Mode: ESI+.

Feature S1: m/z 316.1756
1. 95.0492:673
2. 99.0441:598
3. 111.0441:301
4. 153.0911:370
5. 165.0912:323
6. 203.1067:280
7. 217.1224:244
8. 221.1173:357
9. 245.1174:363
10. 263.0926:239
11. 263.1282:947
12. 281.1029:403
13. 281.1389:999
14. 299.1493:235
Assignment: Ion C15H26NO6+, likely [M+NH4]+ of C15H22O6; structure open. Confidence 0.95. Elutes at 3.8 min.
Fragment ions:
299.1493 = C15H23O6+ (NH3 lost)
281.1389 = C15H21O5+ (H2O + NH3 lost)
263.1282 = C15H19O4+ (2 H2O + NH3 lost)
245.1174 = C15H17O3+ (H9NO3 lost)
221.1173 = C13H17O3+ (C2H9NO3 lost)
217.1224 = C14H17O2+ (CH9NO4 lost)
203.1067 = C13H15O2+ (C2H11NO4 lost)
165.0912 = C10H13O2+ (C5H13NO4 lost)
153.0911 = C9H13O2+ (C6H13NO4 lost)
111.0441 = C6H7O2+
99.0441 = C5H7O2+
95.0492 = C6H7O+

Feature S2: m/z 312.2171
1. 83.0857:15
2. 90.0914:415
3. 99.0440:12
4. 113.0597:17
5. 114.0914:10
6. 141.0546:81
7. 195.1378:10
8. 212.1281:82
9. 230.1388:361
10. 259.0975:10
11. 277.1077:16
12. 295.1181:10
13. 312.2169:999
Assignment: The ion is C17H30NO4+. Confidence 0.96. Elutes at 3.8 min.
Fragment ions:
312.2169 = precursor
230.1388 = C11H20NO4+ (C6H10 lost)
212.1281 = C11H18NO3+ (C6H12O lost)
141.0546 = C7H9O3+ (C10H21NO lost)
113.0597 = C6H9O2+ (C11H21NO2 lost)
90.0914 = C4H12NO+

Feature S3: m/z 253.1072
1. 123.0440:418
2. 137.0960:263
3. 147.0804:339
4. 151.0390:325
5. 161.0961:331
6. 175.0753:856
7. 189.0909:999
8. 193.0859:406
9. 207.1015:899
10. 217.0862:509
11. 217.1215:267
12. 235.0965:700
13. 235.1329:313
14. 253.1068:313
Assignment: The ion is C13H17O5+. Confidence 0.99. Elutes at 3.9 min.
Fragment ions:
253.1068 = precursor
235.0965 = C13H15O4+ (H2O lost)
217.0862 = C13H13O3+ (2 H2O lost)
207.1015 = C12H15O3+ (CH2O2 lost)
193.0859 = C11H13O3+ (C2H4O2 lost)
189.0909 = C12H13O2+ (CH2O2 + H2O lost)
175.0753 = C11H11O2+ (C2H6O3 lost)
161.0961 = C11H13O+ (C2H4O4 lost)
151.0390 = C8H7O3+ (C5H10O2 lost)
147.0804 = C10H11O+ (C3H6O4 lost)
137.0960 = C9H13O+ (C4H4O4 lost)
123.0440 = C7H7O2+ (C6H10O3 lost)

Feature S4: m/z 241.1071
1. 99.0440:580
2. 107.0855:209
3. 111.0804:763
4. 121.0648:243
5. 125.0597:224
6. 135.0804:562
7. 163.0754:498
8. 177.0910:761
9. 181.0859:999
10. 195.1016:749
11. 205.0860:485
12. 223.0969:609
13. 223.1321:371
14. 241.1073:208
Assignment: The ion is C12H17O5+. Confidence 1.00. Elutes at 3.9 min.
Fragment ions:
241.1073 = precursor
223.0969 = C12H15O4+ (H2O lost)
205.0860 = C12H13O3+ (2 H2O lost)
195.1016 = C11H15O3+ (CH2O2 lost)
181.0859 = C10H13O3+ (C2H4O2 lost)
177.0910 = C11H13O2+ (CH2O2 + H2O lost)
163.0754 = C10H11O2+ (C2H6O3 lost)
125.0597 = C7H9O2+ (C5H8O3 lost)
121.0648 = C8H9O+ (C4H8O4 lost)
111.0804 = C7H11O+ (C5H6O4 lost)
107.0855 = C8H11+ (C4H6O5 lost)
99.0440 = C5H7O2+ (C7H10O3 lost)

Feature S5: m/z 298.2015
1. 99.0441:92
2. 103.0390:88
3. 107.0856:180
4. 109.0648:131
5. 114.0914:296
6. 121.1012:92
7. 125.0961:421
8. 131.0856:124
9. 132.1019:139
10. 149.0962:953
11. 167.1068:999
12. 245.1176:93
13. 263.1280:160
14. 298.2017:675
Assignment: The ion is C16H28NO4+. Confidence 0.96. Elutes at 3.9 min.
Fragment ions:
298.2017 = precursor
167.1068 = C10H15O2+ (C6H13NO2 lost)
132.1019 = C6H14NO2+ (C10H14O2 lost)
131.0856 = C10H11+ (C6H17NO4 lost)
125.0961 = C8H13O+ (C8H15NO3 lost)
114.0914 = C6H12NO+ (C10H16O3 lost)
109.0648 = C7H9O+ (C9H19NO3 lost)
107.0856 = C8H11+ (C8H17NO4 lost)
103.0390 = C4H7O3+ (C12H21NO lost)
99.0441 = C5H7O2+ (C11H21NO2 lost)

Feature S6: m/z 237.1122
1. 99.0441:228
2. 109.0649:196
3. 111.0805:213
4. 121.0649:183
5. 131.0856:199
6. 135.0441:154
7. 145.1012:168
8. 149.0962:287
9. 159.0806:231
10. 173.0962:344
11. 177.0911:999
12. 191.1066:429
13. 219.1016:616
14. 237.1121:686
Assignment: The ion is C13H17O4+. Confidence 1.00. Elutes at 3.9 min.
Fragment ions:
237.1121 = precursor
219.1016 = C13H15O3+ (H2O lost)
191.1066 = C12H15O2+ (CH2O2 lost)
177.0911 = C11H13O2+ (C2H4O2 lost)
173.0962 = C12H13O+ (CH2O2 + H2O lost)
159.0806 = C11H11O+ (C2H6O3 lost)
145.1012 = C11H13+ (C2H4O4 lost)
135.0441 = C8H7O2+ (C5H10O2 lost)
131.0856 = C10H11+ (C3H6O4 lost)
121.0649 = C8H9O+ (C5H8O3 lost)
111.0805 = C7H11O+ (C6H6O3 lost)
109.0649 = C7H9O+ (C6H8O3 lost)
99.0441 = C5H7O2+ (C8H10O2 lost)

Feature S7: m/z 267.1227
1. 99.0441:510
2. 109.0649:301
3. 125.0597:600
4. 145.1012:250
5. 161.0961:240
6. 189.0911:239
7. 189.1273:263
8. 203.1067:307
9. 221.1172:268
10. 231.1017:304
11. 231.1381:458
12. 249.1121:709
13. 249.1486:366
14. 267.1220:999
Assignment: The ion is C14H19O5+. Confidence 0.99. Elutes at 3.9 min.
Fragment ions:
267.1220 = precursor
249.1121 = C14H17O4+ (H2O lost)
231.1017 = C14H15O3+ (2 H2O lost)
221.1172 = C13H17O3+ (CH2O2 lost)
203.1067 = C13H15O2+ (CH2O2 + H2O lost)
189.1273 = C13H17O+ (CH2O4 lost)
189.0911 = C12H13O2+ (C2H6O3 lost)
161.0961 = C11H13O+ (C3H6O4 lost)
145.1012 = C11H13+ (C3H6O5 lost)
125.0597 = C7H9O2+ (C7H10O3 lost)
109.0649 = C7H9O+ (C7H10O4 lost)
99.0441 = C5H7O2+ (C9H12O3 lost)

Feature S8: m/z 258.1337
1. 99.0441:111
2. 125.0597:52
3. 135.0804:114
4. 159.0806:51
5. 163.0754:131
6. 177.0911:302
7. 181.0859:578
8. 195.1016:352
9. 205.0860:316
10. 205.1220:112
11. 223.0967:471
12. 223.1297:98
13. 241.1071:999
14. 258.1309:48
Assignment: The ion is C12H20NO5+. Confidence 1.00. Elutes at 3.9 min.
Fragment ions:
258.1309 = precursor
241.1071 = C12H17O5+ (NH3 lost)
223.0967 = C12H15O4+ (H2O + NH3 lost)
205.0860 = C12H13O3+ (2 H2O + NH3 lost)
195.1016 = C11H15O3+ (CH5NO2 lost)
181.0859 = C10H13O3+ (C2H7NO2 lost)
177.0911 = C11H13O2+ (CH7NO3 lost)
163.0754 = C10H11O2+ (C2H9NO3 lost)
159.0806 = C11H11O+ (CH9NO4 lost)
125.0597 = C7H9O2+ (C5H11NO3 lost)
99.0441 = C5H7O2+ (C7H13NO3 lost)

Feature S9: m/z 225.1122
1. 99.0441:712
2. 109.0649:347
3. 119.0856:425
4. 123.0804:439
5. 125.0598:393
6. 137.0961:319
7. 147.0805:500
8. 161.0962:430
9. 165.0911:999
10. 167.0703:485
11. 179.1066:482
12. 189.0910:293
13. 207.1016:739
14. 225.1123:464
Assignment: The ion is C12H17O4+. Confidence 1.00. Elutes at 3.9 min.
Fragment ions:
225.1123 = precursor
207.1016 = C12H15O3+ (H2O lost)
189.0910 = C12H13O2+ (2 H2O lost)
179.1066 = C11H15O2+ (CH2O2 lost)
167.0703 = C9H11O3+ (C3H6O lost)
165.0911 = C10H13O2+ (C2H4O2 lost)
161.0962 = C11H13O+ (CH2O2 + H2O lost)
147.0805 = C10H11O+ (C2H6O3 lost)
137.0961 = C9H13O+ (C3H4O3 lost)
125.0598 = C7H9O2+ (C5H8O2 lost)
119.0856 = C9H11+ (C3H6O4 lost)
109.0649 = C7H9O+ (C5H8O3 lost)
99.0441 = C5H7O2+ (C7H10O2 lost)

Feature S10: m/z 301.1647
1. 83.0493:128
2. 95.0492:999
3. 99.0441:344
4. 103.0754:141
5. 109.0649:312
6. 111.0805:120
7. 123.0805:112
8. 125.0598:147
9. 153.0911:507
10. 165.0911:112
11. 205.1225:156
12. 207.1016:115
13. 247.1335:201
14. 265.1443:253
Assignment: Ion C15H25O6+, likely [M+H]+ of C15H24O6; structure open. Confidence 0.85. Elutes at 3.9 min.
Fragment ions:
265.1443 = C15H21O4+ (2 H2O lost)
247.1335 = C15H19O3+ (3 H2O lost)
207.1016 = C12H15O3+ (C3H10O3 lost)
205.1225 = C13H17O2+ (C2H8O4 lost)
165.0911 = C10H13O2+ (C5H12O4 lost)
153.0911 = C9H13O2+ (C6H12O4 lost)
125.0598 = C7H9O2+ (C8H16O4 lost)
111.0805 = C7H11O+ (C8H14O5 lost)
109.0649 = C7H9O+ (C8H16O5 lost)
103.0754 = C5H11O2+ (C10H14O4 lost)
99.0441 = C5H7O2+
95.0492 = C6H7O+
83.0493 = C5H7O+

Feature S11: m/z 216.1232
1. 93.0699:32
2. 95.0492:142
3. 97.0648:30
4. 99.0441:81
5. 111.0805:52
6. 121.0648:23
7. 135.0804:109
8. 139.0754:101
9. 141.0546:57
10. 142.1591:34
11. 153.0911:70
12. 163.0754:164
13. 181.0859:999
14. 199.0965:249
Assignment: Ion C10H18NO4+, likely [M+NH4]+ of C10H14O4; structure open. Confidence 0.97. Elutes at 4.0 min.
Fragment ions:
199.0965 = C10H15O4+ (NH3 lost)
181.0859 = C10H13O3+ (H2O + NH3 lost)
163.0754 = C10H11O2+ (2 H2O + NH3 lost)
153.0911 = C9H13O2+ (CH5NO2 lost)
141.0546 = C7H9O3+ (C3H9NO lost)
139.0754 = C8H11O2+ (C2H7NO2 lost)
111.0805 = C7H11O+ (C3H7NO3 lost)
99.0441 = C5H7O2+ (C5H11NO2 lost)
95.0492 = C6H7O+ (C4H11NO3 lost)

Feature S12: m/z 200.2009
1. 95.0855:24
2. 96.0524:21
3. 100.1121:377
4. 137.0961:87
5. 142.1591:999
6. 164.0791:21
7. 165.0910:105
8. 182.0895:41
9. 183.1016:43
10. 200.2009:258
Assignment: Ion C12H26NO+, likely [M+H]+ of C12H25NO; structure open. Confidence 0.98. Elutes at 4.0 min.
Fragment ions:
200.2009 = precursor
142.1591 = C9H20N+ (C3H6O lost)
100.1121 = C6H14N+ (C6H12O lost)
Structure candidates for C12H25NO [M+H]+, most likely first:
4-(dibutylamino)butan-2-one, CCCCN(CCCC)CCC(C)=O 11%
something else 89%

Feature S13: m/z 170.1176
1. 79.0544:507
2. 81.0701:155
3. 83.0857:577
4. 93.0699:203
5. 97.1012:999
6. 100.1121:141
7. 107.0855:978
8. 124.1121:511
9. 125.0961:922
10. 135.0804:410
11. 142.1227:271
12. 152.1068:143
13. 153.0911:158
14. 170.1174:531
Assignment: The ion is C9H16NO2+. Confidence 1.00. Elutes at 4.0 min.
Fragment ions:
170.1174 = precursor
153.0911 = C9H13O2+ (NH3 lost)
152.1068 = C9H14NO+ (H2O lost)
142.1227 = C8H16NO+ (CO lost)
125.0961 = C8H13O+ (CH3NO lost)
124.1121 = C8H14N+ (CH2O2 lost)
107.0855 = C8H11+ (CH5NO2 lost)
100.1121 = C6H14N+ (C3H2O2 lost)
97.1012 = C7H13+ (C2H3NO2 lost)
93.0699 = C7H9+ (C2H7NO2 lost)
83.0857 = C6H11+ (C3H5NO2 lost)
81.0701 = C6H9+ (C3H7NO2 lost)
79.0544 = C6H7+ (C3H9NO2 lost)
Structure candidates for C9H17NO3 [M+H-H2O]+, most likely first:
9-amino-9-oxononanoic acid, NC(=O)CCCCCCCC(=O)O 10%
something else 90%

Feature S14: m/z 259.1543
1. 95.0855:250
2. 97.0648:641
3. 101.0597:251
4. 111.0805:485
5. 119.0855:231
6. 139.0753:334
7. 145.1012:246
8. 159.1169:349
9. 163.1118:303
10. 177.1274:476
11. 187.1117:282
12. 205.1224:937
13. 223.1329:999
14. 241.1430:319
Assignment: The ion is C13H23O5+. Confidence 0.99. Elutes at 4.1 min.
Fragment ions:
241.1430 = C13H21O4+ (H2O lost)
223.1329 = C13H19O3+ (2 H2O lost)
205.1224 = C13H17O2+ (3 H2O lost)
187.1117 = C13H15O+ (H8O4 lost)
177.1274 = C12H17O+ (CH6O4 lost)
163.1118 = C11H15O+ (C2H8O4 lost)
159.1169 = C12H15+ (CH8O5 lost)
145.1012 = C11H13+ (C2H10O5 lost)
139.0753 = C8H11O2+ (C5H12O3 lost)
119.0855 = C9H11+ (C4H12O5 lost)
111.0805 = C7H11O+ (C6H12O4 lost)
101.0597 = C5H9O2+ (C8H14O3 lost)
97.0648 = C6H9O+ (C7H14O4 lost)
95.0855 = C7H11+ (C6H12O5 lost)

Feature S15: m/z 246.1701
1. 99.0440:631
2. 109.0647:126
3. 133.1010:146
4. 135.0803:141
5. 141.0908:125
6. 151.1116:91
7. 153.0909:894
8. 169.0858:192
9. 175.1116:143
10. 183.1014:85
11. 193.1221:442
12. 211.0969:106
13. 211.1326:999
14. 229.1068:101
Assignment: The ion is C12H24NO4+. Confidence 1.00. Elutes at 4.1 min.
Fragment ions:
211.1326 = C12H19O3+ (H2O + NH3 lost)
193.1221 = C12H17O2+ (2 H2O + NH3 lost)
183.1014 = C10H15O3+ (C2H9NO lost)
175.1116 = C12H15O+ (H9NO3 lost)
169.0858 = C9H13O3+ (C3H11NO lost)
153.0909 = C9H13O2+ (C3H11NO2 lost)
151.1116 = C10H15O+ (C2H9NO3 lost)
141.0908 = C8H13O2+ (C4H11NO2 lost)
109.0647 = C7H9O+ (C5H15NO3 lost)
99.0440 = C5H7O2+ (C7H17NO2 lost)

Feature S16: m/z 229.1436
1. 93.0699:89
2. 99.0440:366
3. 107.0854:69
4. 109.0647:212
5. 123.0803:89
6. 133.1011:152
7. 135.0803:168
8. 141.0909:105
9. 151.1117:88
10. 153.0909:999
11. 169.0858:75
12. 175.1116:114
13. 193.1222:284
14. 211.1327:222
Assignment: Ion C12H21O4+, likely [M+H]+ of C12H20O4; structure open. Confidence 0.99. Elutes at 4.1 min.
Fragment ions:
211.1327 = C12H19O3+ (H2O lost)
193.1222 = C12H17O2+ (2 H2O lost)
175.1116 = C12H15O+ (3 H2O lost)
169.0858 = C9H13O3+ (C3H8O lost)
153.0909 = C9H13O2+ (C3H8O2 lost)
151.1117 = C10H15O+ (C2H6O3 lost)
141.0909 = C8H13O2+ (C4H8O2 lost)
109.0647 = C7H9O+ (C5H12O3 lost)
107.0854 = C8H11+ (C4H10O4 lost)
99.0440 = C5H7O2+ (C7H14O2 lost)
93.0699 = C7H9+ (C5H12O4 lost)

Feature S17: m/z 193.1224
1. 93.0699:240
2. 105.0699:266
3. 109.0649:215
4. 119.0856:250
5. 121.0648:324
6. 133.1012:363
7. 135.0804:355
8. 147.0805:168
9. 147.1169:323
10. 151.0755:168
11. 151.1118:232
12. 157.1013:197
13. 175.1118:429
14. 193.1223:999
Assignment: The ion is C12H17O2+. Confidence 1.00. May be an in-source fragment of S15. Elutes at 4.1 min.
Fragment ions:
193.1223 = precursor
175.1118 = C12H15O+ (H2O lost)
157.1013 = C12H13+ (2 H2O lost)
151.1118 = C10H15O+ (C2H2O lost)
151.0755 = C9H11O2+ (C3H6 lost)
147.1169 = C11H15+ (CH2O2 lost)
147.0805 = C10H11O+ (C2H6O lost)
121.0648 = C8H9O+ (C4H8O lost)
119.0856 = C9H11+ (C3H6O2 lost)
109.0649 = C7H9O+ (C5H8O lost)
105.0699 = C8H9+ (C4H8O2 lost)
93.0699 = C7H9+ (C5H8O2 lost)

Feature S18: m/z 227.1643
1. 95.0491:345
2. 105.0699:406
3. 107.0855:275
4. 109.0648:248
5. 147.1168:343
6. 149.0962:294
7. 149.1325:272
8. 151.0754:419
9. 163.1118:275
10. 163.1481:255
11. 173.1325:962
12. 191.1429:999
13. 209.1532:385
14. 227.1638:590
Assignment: Ion C13H23O3+, likely [M+H]+ of C13H22O3; structure open. Confidence 0.98. Elutes at 4.1 min.
Fragment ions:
227.1638 = precursor
209.1532 = C13H21O2+ (H2O lost)
191.1429 = C13H19O+ (2 H2O lost)
173.1325 = C13H17+ (3 H2O lost)
163.1481 = C12H19+ (CH2O2 + H2O lost)
163.1118 = C11H15O+ (C2H8O2 lost)
149.1325 = C11H17+ (C2H6O3 lost)
147.1168 = C11H15+ (C2H8O3 lost)
109.0648 = C7H9O+ (C6H14O2 lost)
107.0855 = C8H11+ (C5H12O3 lost)
105.0699 = C8H9+ (C5H14O3 lost)
95.0491 = C6H7O+ (C7H16O2 lost)

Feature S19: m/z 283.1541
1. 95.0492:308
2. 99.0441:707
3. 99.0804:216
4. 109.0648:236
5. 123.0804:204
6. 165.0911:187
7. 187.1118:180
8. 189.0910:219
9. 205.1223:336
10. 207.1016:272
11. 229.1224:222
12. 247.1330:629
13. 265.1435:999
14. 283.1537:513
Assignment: The ion is C15H23O5+. Confidence 1.00. Elutes at 4.1 min.
Fragment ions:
283.1537 = precursor
265.1435 = C15H21O4+ (H2O lost)
247.1330 = C15H19O3+ (2 H2O lost)
229.1224 = C15H17O2+ (3 H2O lost)
207.1016 = C12H15O3+ (C3H8O2 lost)
205.1223 = C13H17O2+ (C2H6O3 lost)
189.0910 = C12H13O2+ (C3H10O3 lost)
187.1118 = C13H15O+ (C2H8O4 lost)
165.0911 = C10H13O2+ (C5H10O3 lost)
109.0648 = C7H9O+ (C8H14O4 lost)
99.0804 = C6H11O+ (C9H12O4 lost)
99.0441 = C5H7O2+ (C10H16O3 lost)
95.0492 = C6H7O+ (C9H16O4 lost)

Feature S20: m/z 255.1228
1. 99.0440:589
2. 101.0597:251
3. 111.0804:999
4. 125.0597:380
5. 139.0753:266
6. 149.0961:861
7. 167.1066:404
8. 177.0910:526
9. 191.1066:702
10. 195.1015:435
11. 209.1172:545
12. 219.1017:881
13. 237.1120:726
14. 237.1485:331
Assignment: The ion is C13H19O5+. Confidence 1.00. Elutes at 4.2 min.
Fragment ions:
237.1120 = C13H17O4+ (H2O lost)
219.1017 = C13H15O3+ (2 H2O lost)
209.1172 = C12H17O3+ (CH2O2 lost)
195.1015 = C11H15O3+ (C2H4O2 lost)
191.1066 = C12H15O2+ (CH2O2 + H2O lost)
177.0910 = C11H13O2+ (C2H6O3 lost)
167.1066 = C10H15O2+ (C3H4O3 lost)
139.0753 = C8H11O2+ (C5H8O3 lost)
125.0597 = C7H9O2+ (C6H10O3 lost)
111.0804 = C7H11O+ (C6H8O4 lost)
101.0597 = C5H9O2+ (C8H10O3 lost)
99.0440 = C5H7O2+ (C8H12O3 lost)

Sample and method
Source given for the study: environmental samples
Instrument: Q Exactive
Study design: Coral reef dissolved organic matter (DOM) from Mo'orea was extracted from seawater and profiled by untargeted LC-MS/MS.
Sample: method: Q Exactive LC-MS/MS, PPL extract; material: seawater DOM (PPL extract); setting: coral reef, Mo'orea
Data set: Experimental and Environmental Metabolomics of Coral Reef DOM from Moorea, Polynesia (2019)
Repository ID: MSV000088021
